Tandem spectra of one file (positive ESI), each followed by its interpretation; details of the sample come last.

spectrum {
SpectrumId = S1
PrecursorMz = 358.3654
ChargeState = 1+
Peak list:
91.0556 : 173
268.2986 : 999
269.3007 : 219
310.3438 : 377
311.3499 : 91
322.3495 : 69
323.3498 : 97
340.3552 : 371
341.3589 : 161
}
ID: Likely formula C22H47NO2 ([M+H]+, ion C22H48NO2+). Eluted at 549 s.
Structure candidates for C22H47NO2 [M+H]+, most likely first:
CCCCCCCCCCCCCCCCCCNC(C)(CO)CO (in silico), p=0.10
something else, p=0.90
Peak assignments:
340.3552 = C22H46NO+
322.3495 = C22H44N+
310.3438 = C21H44N+
268.2986 = C18H38N+

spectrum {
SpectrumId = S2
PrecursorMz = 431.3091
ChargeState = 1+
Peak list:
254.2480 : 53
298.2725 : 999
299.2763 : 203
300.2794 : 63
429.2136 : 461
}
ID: Likely formula C22H42N2O6 ([M+H]+, ion C22H43N2O6+). Class: Carboxylic acids and derivatives. Eluted at 408 s.
Structure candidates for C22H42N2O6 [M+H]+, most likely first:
CCCCCCCCCCCCCC(=O)N(CCO)CCN(CC(=O)O)CC(=O)O, p=0.46
CCCCCCCCCCCCCCN(CCN(CC(=O)O)CC(=O)O)CC(=O)O, p=0.08
something else, p=0.46
Peak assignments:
298.2725 = C18H36NO2+
254.2480 = C16H32NO+

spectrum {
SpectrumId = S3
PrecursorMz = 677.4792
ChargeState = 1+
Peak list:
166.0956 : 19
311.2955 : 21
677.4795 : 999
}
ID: Likely formula C34H70O11 ([M+Na]+, ion C34H70NaO11+). Class: Organooxygen compounds. Another ion of the same compound would help confirm this. Eluted at 570 s.
Peak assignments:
677.4795 = C34H70NaO11+ (precursor)
311.2955 = C20H39O2+

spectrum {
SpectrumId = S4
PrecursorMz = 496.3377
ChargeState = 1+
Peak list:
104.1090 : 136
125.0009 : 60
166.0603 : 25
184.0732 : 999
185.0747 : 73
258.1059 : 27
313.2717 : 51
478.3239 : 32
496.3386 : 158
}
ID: The ion is C24H51NO7P+. Class: Glycerophospholipids. Eluted at 472 s.
Peak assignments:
496.3386 = C24H51NO7P+ (precursor)
313.2717 = C19H37O3+
184.0732 = C5H15NO4P+
125.0009 = C2H6O4P+

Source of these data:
Source given for the study: Homo sapiens
Mass spectrometer: maXis
Run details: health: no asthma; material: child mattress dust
Project: Mattress Dust
